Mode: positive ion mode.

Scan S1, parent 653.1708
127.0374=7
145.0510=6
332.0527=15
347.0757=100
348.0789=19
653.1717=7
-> Fragments: 347.0757 C17H15O8+, 127.0374 C6H7O3+. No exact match. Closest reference: Spinacetin 3-gentiobioside, COc1cc(-c2oc3cc(O)c(OC)c(O)c3c(=O)c2OC2OC(COC3OC(CO)C(O)C(O)C3O)C(O)C(O)C2O)ccc1O ([M+H]+ 671.1818), shifted by -18.0106 (-H2O). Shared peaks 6, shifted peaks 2. Ion formula C29H33O17+. Most simply water lost: an anhydro form, or an in-source dehydration ion of the same compound, position undetermined. The formula is firmer than the structure. Eluted at 3.0 min.

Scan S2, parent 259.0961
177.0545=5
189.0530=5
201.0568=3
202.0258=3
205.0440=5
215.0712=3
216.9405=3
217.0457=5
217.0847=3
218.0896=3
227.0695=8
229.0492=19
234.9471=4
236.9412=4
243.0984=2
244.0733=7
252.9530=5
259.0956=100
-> Fragments: 229.0492 C13H9O4+, 227.0695 C14H11O3+, 217.0847 C13H13O3+, 215.0712 C13H11O3+, 189.0530 C11H9O3+, 177.0545 C10H9O3+. The ion is C15H15O4+. Confidence 0.98. Eluted at 3.1 min.
Possible structures for C15H14O4 [M+H]+ (probability): 0.07 5-Methoxyseselin, COc1cc2c(c3oc(=O)ccc13)C=CC(C)(C)O2 | 0.04 Alloxanthoxyletin, COc1cc2oc(=O)ccc2c2c1C=CC(C)(C)O2 | 0.89 something else

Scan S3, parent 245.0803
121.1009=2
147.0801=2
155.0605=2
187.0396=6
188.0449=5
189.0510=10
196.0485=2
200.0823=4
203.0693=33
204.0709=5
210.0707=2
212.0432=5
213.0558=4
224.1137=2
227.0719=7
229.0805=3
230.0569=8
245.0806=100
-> Peaks explained: 227.0719 C14H11O3+, 203.0693 C12H11O3+, 187.0396 C11H7O3+. Likely formula C14H12O4 ([M+H]+, ion C14H13O4+). Confidence 0.93. Eluted at 3.8 min.
Possible structures for C14H12O4 [M+H]+ (probability): 0.12 7-methoxy-8-[(E)-3-oxobut-1-enyl]chromen-2-one, COc1ccc2ccc(=O)oc2c1C=CC(C)=O | 0.07 Suberenone, COc1cc2oc(=O)ccc2cc1C=CC(C)=O | 0.81 something else

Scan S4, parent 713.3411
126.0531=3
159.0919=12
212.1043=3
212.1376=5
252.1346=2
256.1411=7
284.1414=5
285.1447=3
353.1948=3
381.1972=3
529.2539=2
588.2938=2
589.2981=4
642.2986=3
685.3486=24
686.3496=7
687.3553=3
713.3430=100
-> Assigned ions: 685.3486 C36H45N8O6+, 642.2986 C34H40N7O6+, 256.1411 C10H18N5O3+, 159.0919 C10H11N2+. Likely formula C37H44N8O7 ([M+H]+, ion C37H45N8O7+). Class: Carboxylic acids and derivatives. Confidence 0.92. Eluted at 3.9 min.
Possible structures for C37H44N8O7 [M+H]+ (probability): 0.21 CC1NC(=O)CNC(=O)CNC(=O)C(Cc2ccccc2)NC(=O)C(Cc2c[nH]c3ccccc23)NC(=O)C2CCCN2C(=O)C2CCCN2C1=O (in silico) | 0.79 something else

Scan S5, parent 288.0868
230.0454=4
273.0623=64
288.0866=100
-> Likely formula C15H13NO5 ([M+H]+, ion C15H14NO5+). Confidence 0.98. Eluted at 4.2 min.

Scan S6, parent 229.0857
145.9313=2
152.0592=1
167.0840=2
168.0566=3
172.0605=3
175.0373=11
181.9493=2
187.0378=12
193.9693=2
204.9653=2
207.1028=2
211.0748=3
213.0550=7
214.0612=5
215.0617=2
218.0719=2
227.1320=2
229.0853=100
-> Fragments: 213.0550 C13H9O3+, 187.0378 C11H7O3+, 175.0373 C10H7O3+. The ion is C14H13O3+. Confidence 1.00. Eluted at 4.2 min.
Possible structures (probability): 0.11 Seselin, CC1(C)C=Cc2c(ccc3ccc(=O)oc23)O1 as [M+H]+ | 0.06 Marmesin, CC(C)(O)C1Cc2cc3ccc(=O)oc3cc2O1 as [M+H-H2O]+ | 0.83 something else

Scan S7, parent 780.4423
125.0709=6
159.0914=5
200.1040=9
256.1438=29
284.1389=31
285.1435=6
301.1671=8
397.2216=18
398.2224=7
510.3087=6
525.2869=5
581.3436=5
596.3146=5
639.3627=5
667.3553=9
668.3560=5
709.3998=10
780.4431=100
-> Peaks explained: 284.1389 C16H18N3O2+, 256.1438 C15H18N3O+. Likely formula C39H57N9O8 ([M+H]+, ion C39H58N9O8+). Confidence 0.96. Eluted at 4.7 min.

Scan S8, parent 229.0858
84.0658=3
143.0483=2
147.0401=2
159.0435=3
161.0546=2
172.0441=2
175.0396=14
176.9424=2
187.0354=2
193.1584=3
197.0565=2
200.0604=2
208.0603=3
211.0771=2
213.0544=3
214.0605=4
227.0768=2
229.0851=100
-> Fragments: 213.0544 C13H9O3+, 175.0396 C10H7O3+, 159.0435 C10H7O2+, 143.0483 C10H7O+. The ion is C14H13O3+. Confidence 0.98. Eluted at 4.8 min.
Possible structures (probability): 0.11 Marmesin, CC(C)(O)C1Cc2cc3ccc(=O)oc3cc2O1 as [M+H-H2O]+ | 0.09 Seselin, CC1(C)C=Cc2c(ccc3ccc(=O)oc23)O1 as [M+H]+ | 0.03 Aegelinol, CC1(C)Oc2cc3oc(=O)ccc3cc2CC1O as [M+H-H2O]+ | 0.77 something else

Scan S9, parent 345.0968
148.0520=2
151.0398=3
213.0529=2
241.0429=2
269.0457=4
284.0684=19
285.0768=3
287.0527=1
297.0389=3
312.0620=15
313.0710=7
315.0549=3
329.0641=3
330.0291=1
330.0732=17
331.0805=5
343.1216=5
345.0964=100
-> Fragment formulas: 331.0805 C17H15O7+, 313.0710 C17H13O6+, 297.0389 C16H9O6+, 285.0768 C16H13O5+, 269.0457 C15H9O5+, 151.0398 C8H7O3+. Likely formula C18H16O7 ([M+H]+, ion C18H17O7+). Confidence 0.97. Eluted at 4.9 min.
Possible structures for C18H16O7 [M+H]+ (probability): 0.50 Cirsilineol, COc1cc(-c2cc(=O)c3c(O)c(OC)c(OC)cc3o2)ccc1O | 0.31 Eupatorin, COc1ccc(-c2cc(=O)c3c(O)c(OC)c(OC)cc3o2)cc1O | 0.19 something else

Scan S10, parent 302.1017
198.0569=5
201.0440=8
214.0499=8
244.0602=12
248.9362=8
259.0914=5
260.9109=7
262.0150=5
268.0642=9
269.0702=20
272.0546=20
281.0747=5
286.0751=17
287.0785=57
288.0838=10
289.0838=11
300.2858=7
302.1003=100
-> The ion is C16H16NO5+. Confidence 0.99. Eluted at 4.9 min.
Possible structures for C16H15NO5 [M+H]+ (probability): 0.20 Citrusinine I, COc1cc(O)c2c(=O)c3cccc(O)c3n(C)c2c1OC | 0.08 Citpressine I, COc1cc(O)c2c(=O)c3ccc(O)c(OC)c3n(C)c2c1 | 0.06 1,5-dihydroxy-2,3-dimethoxy-10-methyl-9-acridone, COc1cc2c(c(O)c1OC)c(=O)c1cccc(O)c1n2C | 0.66 something else

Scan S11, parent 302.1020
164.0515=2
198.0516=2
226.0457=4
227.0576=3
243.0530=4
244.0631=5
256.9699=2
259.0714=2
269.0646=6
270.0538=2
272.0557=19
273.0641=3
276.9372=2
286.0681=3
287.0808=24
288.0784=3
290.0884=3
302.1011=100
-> Assigned ions: 286.0681 C15H12NO5+, 272.0557 C14H10NO5+. The ion is C16H16NO5+. Confidence 1.00. Eluted at 5.0 min.
Possible structures for C16H15NO5 [M+H]+ (probability): 0.22 Citrusinine I, COc1cc(O)c2c(=O)c3cccc(O)c3n(C)c2c1OC | 0.07 3,5-dihydroxy-1,4-dimethoxy-10-methylacridin-9-one, COc1cc(O)c(OC)c2c1c(=O)c1cccc(O)c1n2C | 0.06 Citpressine I, COc1cc(O)c2c(=O)c3ccc(O)c(OC)c3n(C)c2c1 | 0.04 1,5-dihydroxy-2,3-dimethoxy-10-methyl-9-acridone, COc1cc2c(c(O)c1OC)c(=O)c1cccc(O)c1n2C | 0.04 1,3-dihydroxy-5,6-dimethoxy-10-methylacridin-9-one, COc1ccc2c(=O)c3c(O)cc(O)cc3n(C)c2c1OC | 0.57 something else

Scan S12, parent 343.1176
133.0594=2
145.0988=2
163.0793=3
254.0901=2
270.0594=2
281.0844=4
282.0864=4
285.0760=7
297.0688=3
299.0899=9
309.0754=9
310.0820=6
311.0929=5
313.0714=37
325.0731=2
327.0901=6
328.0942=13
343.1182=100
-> Level 3: C19H18O6 | [M+H]+ | Scutellarein tetramethyl ether or isomer | COc1ccc(-c2cc(=O)c3c(OC)c(OC)c(OC)cc3o2)cc1. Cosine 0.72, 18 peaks. Eluted at 5.3 min.

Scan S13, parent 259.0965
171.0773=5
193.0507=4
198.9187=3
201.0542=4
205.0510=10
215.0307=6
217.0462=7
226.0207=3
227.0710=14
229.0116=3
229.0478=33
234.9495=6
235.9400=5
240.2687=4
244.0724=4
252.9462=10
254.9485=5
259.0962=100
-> Fragment formulas: 229.0478 C13H9O4+, 227.0710 C14H11O3+, 205.0510 C11H9O4+. The ion is C15H15O4+. Confidence 0.99. Eluted at 5.4 min.
Possible structures for C15H14O4 [M+H]+ (probability): 0.08 5-Methoxyseselin, COc1cc2c(c3oc(=O)ccc13)C=CC(C)(C)O2 | 0.04 4-methoxy-8,8-dimethylpyrano[2,3-f]chromen-2-one, COc1cc(=O)oc2c3c(ccc12)OC(C)(C)C=C3 | 0.88 something else

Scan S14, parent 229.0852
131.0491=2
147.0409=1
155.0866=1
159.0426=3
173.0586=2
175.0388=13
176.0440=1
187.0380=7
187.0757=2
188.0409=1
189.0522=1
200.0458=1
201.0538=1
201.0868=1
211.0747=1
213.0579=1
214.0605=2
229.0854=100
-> Assigned ions: 187.0380 C11H7O3+, 175.0388 C10H7O3+, 159.0426 C10H7O2+, 131.0491 C9H7O+. The ion is C14H13O3+. Confidence 1.00. Eluted at 5.5 min.

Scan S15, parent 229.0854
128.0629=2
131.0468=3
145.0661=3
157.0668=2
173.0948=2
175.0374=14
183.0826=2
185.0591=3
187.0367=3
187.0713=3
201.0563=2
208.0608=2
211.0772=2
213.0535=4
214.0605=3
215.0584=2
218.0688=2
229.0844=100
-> Peaks explained: 213.0535 C13H9O3+, 175.0374 C10H7O3+. The ion is C14H13O3+. Confidence 1.00. Eluted at 5.9 min.
Possible structures for C14H12O3 [M+H]+ (probability): 0.14 2-prop-1-en-2-yl-2,3-dihydrofuro[2,3-g]chromen-6-one, C=C(C)C1Cc2cc3oc(=O)ccc3cc2O1 | 0.13 angenomalin, C=C(C)C1Cc2c(ccc3ccc(=O)oc23)O1 | 0.73 something else

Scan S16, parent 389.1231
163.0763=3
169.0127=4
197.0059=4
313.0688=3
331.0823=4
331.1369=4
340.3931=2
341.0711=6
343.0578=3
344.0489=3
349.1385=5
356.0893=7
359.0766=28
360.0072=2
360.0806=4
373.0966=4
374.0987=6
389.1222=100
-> Fragment formulas: 359.0766 C18H15O8+, 331.0823 C17H15O7+, 313.0688 C17H13O6+, 169.0127 C7H5O5+. Likely formula C20H20O8 ([M+H]+, ion C20H21O8+). Confidence 0.91. Eluted at 6.0 min.
Possible structures for C20H20O8 [M+H]+ (probability): 0.24 5-Demethylnobiletin, COc1ccc(-c2cc(=O)c3c(O)c(OC)c(OC)c(OC)c3o2)cc1OC | 0.12 UNII-8YB4C23QVN, COc1ccc(-c2cc(=O)c3c(OC)c(OC)c(O)c(OC)c3o2)cc1OC | 0.03 COc1ccc(-c2cc(=O)c3c(OC)c(OC)c(OC)c(O)c3o2)cc1OC | 0.61 something else

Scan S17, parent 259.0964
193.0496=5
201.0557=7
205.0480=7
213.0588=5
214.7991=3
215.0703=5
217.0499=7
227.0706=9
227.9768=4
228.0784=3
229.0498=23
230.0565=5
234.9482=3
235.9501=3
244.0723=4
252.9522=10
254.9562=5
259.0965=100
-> Main product ions: 229.0498 C13H9O4+, 227.0706 C14H11O3+. The ion is C15H15O4+. Confidence 1.00. Eluted at 6.5 min.
Possible structures for C15H14O4 [M+H]+ (probability): 0.20 5-Methoxyseselin, COc1cc2c(c3oc(=O)ccc13)C=CC(C)(C)O2 | 0.07 4-methoxy-8,8-dimethylpyrano[2,3-f]chromen-2-one, COc1cc(=O)oc2c3c(ccc12)OC(C)(C)C=C3 | 0.05 Xanthoxyletin, COc1c2c(cc3oc(=O)ccc13)OC(C)(C)C=C2 | 0.68 something else

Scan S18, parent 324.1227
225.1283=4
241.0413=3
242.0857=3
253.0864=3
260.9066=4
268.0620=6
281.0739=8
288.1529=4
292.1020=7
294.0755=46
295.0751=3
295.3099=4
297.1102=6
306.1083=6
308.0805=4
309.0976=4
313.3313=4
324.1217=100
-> The ion is C19H18NO4+. Confidence 0.93. Eluted at 6.6 min.

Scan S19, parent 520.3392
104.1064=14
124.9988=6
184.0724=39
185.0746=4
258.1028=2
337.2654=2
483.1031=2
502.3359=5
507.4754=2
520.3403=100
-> Fragments: 184.0724 C5H15NO4P+, 104.1064 C5H14NO+. Fragments are those of a lysophosphatidylcholine. Mass fits LPC 18:2, C26H50NO7P, as [M+H]+. Eluted at 7.0 min.

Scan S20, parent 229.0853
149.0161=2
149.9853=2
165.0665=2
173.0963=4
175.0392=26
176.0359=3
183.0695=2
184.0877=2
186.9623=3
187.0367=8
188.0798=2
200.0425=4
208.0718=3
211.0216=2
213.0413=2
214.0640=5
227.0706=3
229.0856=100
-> Main product ions: 175.0392 C10H7O3+, 173.0963 C12H13O+. The ion is C14H13O3+. Confidence 0.94. Eluted at 7.0 min.

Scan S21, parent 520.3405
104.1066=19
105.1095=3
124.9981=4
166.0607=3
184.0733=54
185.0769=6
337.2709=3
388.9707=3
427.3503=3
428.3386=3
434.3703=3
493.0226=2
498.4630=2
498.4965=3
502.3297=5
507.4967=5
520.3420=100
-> Peaks explained: 184.0733 C5H15NO4P+, 104.1066 C5H14NO+. [M+H]+ of LPC 18:2, C26H50NO7P (rule-based lipid annotation). The chain is known only by its carbons and double bonds. Eluted at 7.0 min.

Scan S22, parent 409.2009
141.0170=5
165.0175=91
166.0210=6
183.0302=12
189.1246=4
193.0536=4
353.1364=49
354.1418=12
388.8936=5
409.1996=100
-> Fragment formulas: 353.1364 C21H21O5+, 183.0302 C8H7O5+, 165.0175 C8H5O4+, 141.0170 C6H5O4+. Likely formula C25H28O5 ([M+H]+, ion C25H29O5+). Confidence 0.92. Eluted at 7.4 min.
Possible structures for C25H28O5 [M+H]+ (probability): 0.15 CC(C)=CCc1cc(C2COc3cc(O)c(CC=C(C)C)c(O)c3C2=O)ccc1O | 0.07 Euchrenone a16, CC(C)=CCc1c(O)cc(O)c2c1OC(c1ccc3c(c1)CCC(C)(C)O3)CC2=O | 0.07 Euchrestaflavanone A, CC(C)=CCc1cc(C2CC(=O)c3c(O)cc(O)c(CC=C(C)C)c3O2)ccc1O | 0.71 something else

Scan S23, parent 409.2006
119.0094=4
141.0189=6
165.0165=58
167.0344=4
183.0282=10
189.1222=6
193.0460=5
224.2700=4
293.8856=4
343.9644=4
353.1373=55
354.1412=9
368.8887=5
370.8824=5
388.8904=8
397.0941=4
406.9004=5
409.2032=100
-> Fragments: 353.1373 C21H21O5+, 165.0165 C8H5O4+. Likely formula C25H28O5 ([M+H]+, ion C25H29O5+). Confidence 0.94. Eluted at 7.4 min.
Possible structures for C25H28O5 [M+H]+ (probability): 0.08 Euchrestaflavanone A, CC(C)=CCc1cc(C2CC(=O)c3c(O)cc(O)c(CC=C(C)C)c3O2)ccc1O | 0.05 Sophoraflavanone a, CC(C)=CCCC(C)=CCc1c(O)cc(O)c2c1OC(c1ccc(O)cc1)CC2=O | 0.03 Macarangaflavanone B, CC(C)=CCc1cc(C2CC(=O)c3c(cc(O)c(CC=C(C)C)c3O)O2)ccc1O | 0.84 something else

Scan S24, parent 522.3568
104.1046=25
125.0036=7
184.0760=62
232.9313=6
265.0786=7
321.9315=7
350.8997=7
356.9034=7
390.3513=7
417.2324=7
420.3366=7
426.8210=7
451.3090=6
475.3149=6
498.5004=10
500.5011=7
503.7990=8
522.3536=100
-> Main product ions: 475.3149 C25H48O6P+, 184.0760 C12H10NO+. The ion is C26H53NO7P+. Confidence 0.94. Eluted at 7.5 min.

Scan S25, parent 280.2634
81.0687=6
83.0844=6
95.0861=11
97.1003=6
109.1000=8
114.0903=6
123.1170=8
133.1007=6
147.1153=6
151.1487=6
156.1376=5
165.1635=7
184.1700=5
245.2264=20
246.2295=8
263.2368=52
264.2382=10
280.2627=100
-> Fragment formulas: 263.2368 C18H31O+, 245.2264 C18H29+, 95.0861 C7H11+. The ion is C18H34NO+. Confidence 1.00. Eluted at 8.6 min.

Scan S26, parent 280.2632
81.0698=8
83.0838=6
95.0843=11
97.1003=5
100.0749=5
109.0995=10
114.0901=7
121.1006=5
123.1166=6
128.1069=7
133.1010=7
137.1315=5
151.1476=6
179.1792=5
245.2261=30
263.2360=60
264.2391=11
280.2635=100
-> Fragment formulas: 263.2360 C18H31O+, 245.2261 C18H29+, 95.0843 C7H11+, 81.0698 C6H9+. The ion is C18H34NO+. Confidence 1.00. Eluted at 8.7 min.

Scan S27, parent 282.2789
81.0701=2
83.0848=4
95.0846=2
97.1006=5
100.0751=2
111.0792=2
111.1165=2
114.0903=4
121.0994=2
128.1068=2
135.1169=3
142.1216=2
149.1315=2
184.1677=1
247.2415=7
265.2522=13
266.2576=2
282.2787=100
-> Assigned ions: 265.2522 C18H33O+, 247.2415 C18H31+, 135.1169 C10H15+, 114.0903 C6H12NO+, 97.1006 C7H13+, 83.0848 C6H11+. The ion is C18H36NO+. Confidence 1.00. Eluted at 9.4 min.

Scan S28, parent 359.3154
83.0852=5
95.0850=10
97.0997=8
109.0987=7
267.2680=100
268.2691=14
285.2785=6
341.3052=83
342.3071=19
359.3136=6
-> Main product ions: 341.3052 C21H41O3+, 267.2680 C18H35O+, 97.0997 C7H13+, 95.0850 C7H11+. The ion is C21H43O4+. Confidence 1.00. Eluted at 10.4 min.

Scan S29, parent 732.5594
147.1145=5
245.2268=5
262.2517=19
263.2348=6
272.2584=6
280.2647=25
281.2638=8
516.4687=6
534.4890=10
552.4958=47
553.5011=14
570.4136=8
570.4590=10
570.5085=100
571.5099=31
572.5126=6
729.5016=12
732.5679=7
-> Main product ions: 570.5085 C34H68NO5+, 552.4958 C34H66NO4+, 534.4890 C34H64NO3+, 280.2647 C18H34NO+, 263.2348 C18H31O+, 262.2517 C18H32N+. Likely formula C40H77NO10 ([M+H]+, ion C40H78NO10+). Class: Sphingolipids. Confidence 0.94. Eluted at 11.2 min.

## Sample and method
Species: Citrus sinensis
Acquired on: maXis 4G
Preparation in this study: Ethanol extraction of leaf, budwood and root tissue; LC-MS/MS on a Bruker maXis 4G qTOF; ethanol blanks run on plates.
Strain: Hamlin scion
Material: Budwood
Extract: ethanol
Dataset: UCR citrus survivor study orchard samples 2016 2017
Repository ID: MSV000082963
